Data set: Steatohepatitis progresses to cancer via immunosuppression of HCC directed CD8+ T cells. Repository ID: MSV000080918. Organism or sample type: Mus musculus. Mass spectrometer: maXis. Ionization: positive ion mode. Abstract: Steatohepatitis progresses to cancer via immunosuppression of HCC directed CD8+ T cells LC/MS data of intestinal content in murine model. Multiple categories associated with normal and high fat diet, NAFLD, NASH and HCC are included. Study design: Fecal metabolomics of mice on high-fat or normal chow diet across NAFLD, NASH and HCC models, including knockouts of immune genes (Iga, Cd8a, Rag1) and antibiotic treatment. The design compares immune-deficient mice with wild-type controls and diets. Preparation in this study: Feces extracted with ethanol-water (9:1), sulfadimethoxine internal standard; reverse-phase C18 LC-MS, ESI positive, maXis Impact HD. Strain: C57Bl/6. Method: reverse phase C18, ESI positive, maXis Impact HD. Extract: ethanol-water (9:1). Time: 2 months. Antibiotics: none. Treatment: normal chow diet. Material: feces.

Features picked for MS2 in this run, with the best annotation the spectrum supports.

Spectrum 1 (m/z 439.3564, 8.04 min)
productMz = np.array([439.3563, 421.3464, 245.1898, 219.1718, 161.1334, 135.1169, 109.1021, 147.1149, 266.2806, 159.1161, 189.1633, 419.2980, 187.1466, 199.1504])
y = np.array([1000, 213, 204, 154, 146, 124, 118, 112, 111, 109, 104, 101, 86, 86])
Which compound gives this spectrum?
The ion is C30H47O2+.
Fragment ions: 109.1021: C8H13+; 135.1169: C10H15+; 147.1149: C11H15+; 159.1161: C12H15+; 161.1334: C12H17+; 187.1466: C14H19+; 189.1633: C14H21+; 219.1718: C15H23O+; 245.1898: C17H25O+; 421.3464: C30H45O+ (H2O lost); 439.3563: C30H47O2+ precursor

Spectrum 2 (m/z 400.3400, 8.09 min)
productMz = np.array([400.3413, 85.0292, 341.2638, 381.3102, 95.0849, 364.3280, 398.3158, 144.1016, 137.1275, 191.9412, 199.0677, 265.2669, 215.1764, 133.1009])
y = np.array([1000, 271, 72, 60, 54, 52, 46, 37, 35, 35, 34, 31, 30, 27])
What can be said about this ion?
acylcarnitine; CAR 16:0; C23H45NO4; [M+H]+.
Fragment ions: 85.0292: C4H5O2+; 95.0849: C7H11+; 133.1009: C10H13+; 144.1016: C7H14NO2+; 215.1764: C16H23+; 341.2638: C20H37O4+ (C3H9N lost); 400.3413: C23H46NO4+ precursor

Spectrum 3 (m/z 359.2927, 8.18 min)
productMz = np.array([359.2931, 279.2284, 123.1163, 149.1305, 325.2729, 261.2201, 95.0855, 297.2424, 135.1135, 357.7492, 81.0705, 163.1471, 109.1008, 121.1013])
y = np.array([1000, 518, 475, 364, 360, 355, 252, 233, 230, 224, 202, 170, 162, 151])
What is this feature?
The ion is C24H39O2+.
Fragment ions: 81.0705: C6H9+; 95.0855: C7H11+; 109.1008: C8H13+; 121.1013: C9H13+; 123.1163: C9H15+; 149.1305: C11H17+; 163.1471: C12H19+; 261.2201: C18H29O+ (C6H10O lost); 279.2284: C18H31O2+ (C6H8 lost); 359.2931: C24H39O2+ precursor

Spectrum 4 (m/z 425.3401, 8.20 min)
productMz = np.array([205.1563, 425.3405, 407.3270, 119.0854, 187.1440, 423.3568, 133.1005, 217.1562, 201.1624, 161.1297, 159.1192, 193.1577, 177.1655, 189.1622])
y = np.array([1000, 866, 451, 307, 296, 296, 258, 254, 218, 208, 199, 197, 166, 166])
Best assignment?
The ion is C29H45O2+.
Fragment ions: 119.0854: C9H11+; 133.1005: C10H13+; 189.1622: C14H21+; 193.1577: C13H21O+; 201.1624: C15H21+; 205.1563: C14H21O+; 217.1562: C15H21O+; 407.3270: C29H43O+ (H2O lost); 425.3405: C29H45O2+ precursor

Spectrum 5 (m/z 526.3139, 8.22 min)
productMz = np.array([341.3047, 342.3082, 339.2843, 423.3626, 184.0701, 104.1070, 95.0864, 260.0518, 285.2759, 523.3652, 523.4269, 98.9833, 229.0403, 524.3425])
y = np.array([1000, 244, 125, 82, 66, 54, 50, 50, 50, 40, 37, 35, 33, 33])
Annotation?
The ion is C24H49NO9P+.
Fragment ions: 95.0864: C7H11+; 104.1070: C5H14NO+; 285.2759: C18H37O2+; 339.2843: C21H39O3+; 341.3047: C21H41O3+

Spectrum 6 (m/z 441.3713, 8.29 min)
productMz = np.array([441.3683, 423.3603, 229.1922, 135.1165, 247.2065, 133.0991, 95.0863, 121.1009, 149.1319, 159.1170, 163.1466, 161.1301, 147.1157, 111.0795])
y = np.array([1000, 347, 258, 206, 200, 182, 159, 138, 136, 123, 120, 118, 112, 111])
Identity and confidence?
The ion is C30H49O2+.
Fragment ions: 95.0863: C7H11+; 111.0795: C7H11O+; 121.1009: C9H13+; 133.0991: C10H13+; 135.1165: C10H15+; 147.1157: C11H15+; 149.1319: C11H17+; 159.1170: C12H15+; 161.1301: C12H17+; 163.1466: C12H19+; 229.1922: C17H25+; 247.2065: C17H27O+; 423.3603: C30H47O+ (H2O lost); 441.3683: C30H49O2+ precursor
Candidates, with the chance of each: 22% Soyaspongenol C, CC1(C)C=CC2(C)CCC3(C)C(=CCC4C5(C)CCC(O)C(C)(CO)C5CCC43C)C2C1 as [M+H]+; 3% CC1C(=O)CCC2C1(C)CCC1C2(C)CCC2(C)C3CC(C)(CO)CCC3(CO)CCC12C as [M+H-H2O]+; 75% something else

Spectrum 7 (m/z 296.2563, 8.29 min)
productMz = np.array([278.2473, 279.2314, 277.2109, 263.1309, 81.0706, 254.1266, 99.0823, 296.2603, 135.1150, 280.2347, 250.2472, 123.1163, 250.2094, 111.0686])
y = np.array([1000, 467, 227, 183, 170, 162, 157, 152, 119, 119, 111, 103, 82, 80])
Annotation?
The ion is C18H34NO2+.
Fragment ions: 81.0706: C6H9+; 123.1163: C9H15+; 135.1150: C10H15+; 278.2473: C18H32NO+ (H2O lost); 279.2314: C18H31O2+ (NH3 lost); 296.2603: C18H34NO2+ precursor

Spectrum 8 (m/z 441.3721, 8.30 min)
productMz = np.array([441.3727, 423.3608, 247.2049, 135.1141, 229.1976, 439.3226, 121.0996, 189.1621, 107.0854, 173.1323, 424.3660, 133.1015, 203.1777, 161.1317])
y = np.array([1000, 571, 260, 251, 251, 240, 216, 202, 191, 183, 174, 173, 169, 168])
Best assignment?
The ion is C30H49O2+.
Fragment ions: 107.0854: C8H11+; 121.0996: C9H13+; 133.1015: C10H13+; 161.1317: C12H17+; 173.1323: C13H17+; 189.1621: C14H21+; 203.1777: C15H23+; 247.2049: C17H27O+; 423.3608: C30H47O+ (H2O lost); 441.3727: C30H49O2+ precursor
Candidates for C30H48O2 [M+H]+, with the chance of each: 8% Soyaspongenol C, CC1(C)C=CC2(C)CCC3(C)C(=CCC4C5(C)CCC(O)C(C)(CO)C5CCC43C)C2C1; 6% Karounidiol, CC1(CO)CCC2(C)CCC3(C)C4=CCC5C(C)(CCC(O)C5(C)C)C4=CCC3(C)C2C1; 86% something else

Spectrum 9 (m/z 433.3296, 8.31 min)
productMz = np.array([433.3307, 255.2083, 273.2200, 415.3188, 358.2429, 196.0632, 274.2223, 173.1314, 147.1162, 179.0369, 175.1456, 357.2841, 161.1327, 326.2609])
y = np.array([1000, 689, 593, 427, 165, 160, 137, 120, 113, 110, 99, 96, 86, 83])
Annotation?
The ion is C27H45O4+.
Fragment ions: 147.1162: C11H15+; 161.1327: C12H17+; 173.1314: C13H17+; 175.1456: C13H19+; 255.2083: C19H27+; 273.2200: C19H29O+; 415.3188: C27H43O3+ (H2O lost); 433.3307: C27H45O4+ precursor
Candidates for C27H44O4 [M+H]+, with the chance of each: 15% CC1COC(C2(O)OC3CC4C5CCC6CC(O)CCC6(C)C5CCC4(C)C3C2C)C1; 10% CC1COC2(OC3CC4C5CCC6CC(O)CCC6(C)C5CCC4(C)C3C2C)C1CO; 5% CC1COC2(OC3CC4C5CCC6CC(O)CCC6(C)C5CCC4(C)C3C2C)C(O)C1; 4% Barbourgenin, CC1C2C(CC3C4CCC5CC(O)CCC5(C)C4CCC32C)OC12CCC(CO)CO2; 66% something else

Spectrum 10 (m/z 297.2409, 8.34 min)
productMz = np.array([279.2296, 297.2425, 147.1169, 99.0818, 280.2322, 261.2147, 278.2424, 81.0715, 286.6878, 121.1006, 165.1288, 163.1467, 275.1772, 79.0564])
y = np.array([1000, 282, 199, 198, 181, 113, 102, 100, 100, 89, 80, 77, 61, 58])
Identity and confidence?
Ion C18H33O3+, likely [M+H]+ of C18H32O3; structure open.
Fragment ions: 99.0818: C6H11O+; 121.1006: C9H13+; 147.1169: C11H15+; 163.1467: C12H19+; 279.2296: C18H31O2+ (H2O lost); 297.2425: C18H33O3+ precursor

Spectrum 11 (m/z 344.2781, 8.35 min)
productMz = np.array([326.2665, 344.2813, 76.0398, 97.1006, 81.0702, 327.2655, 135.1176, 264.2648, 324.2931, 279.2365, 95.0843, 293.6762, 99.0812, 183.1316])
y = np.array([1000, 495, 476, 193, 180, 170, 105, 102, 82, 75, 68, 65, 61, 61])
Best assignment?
The ion is C19H38NO4+. Class: Carboxylic acids and derivatives.
Fragment ions: 76.0398: C2H6NO2+; 81.0702: C6H9+; 95.0843: C7H11+; 97.1006: C7H13+; 99.0812: C6H11O+; 135.1176: C10H15+; 264.2648: C18H34N+ (CH4O4 lost); 326.2665: C19H36NO3+ (H2O lost); 344.2813: C19H38NO4+ precursor

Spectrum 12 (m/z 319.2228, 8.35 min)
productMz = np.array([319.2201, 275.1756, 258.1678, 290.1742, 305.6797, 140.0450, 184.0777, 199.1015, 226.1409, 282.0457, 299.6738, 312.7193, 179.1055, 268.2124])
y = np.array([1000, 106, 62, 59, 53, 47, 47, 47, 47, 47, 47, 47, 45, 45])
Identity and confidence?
No confident match or formula.
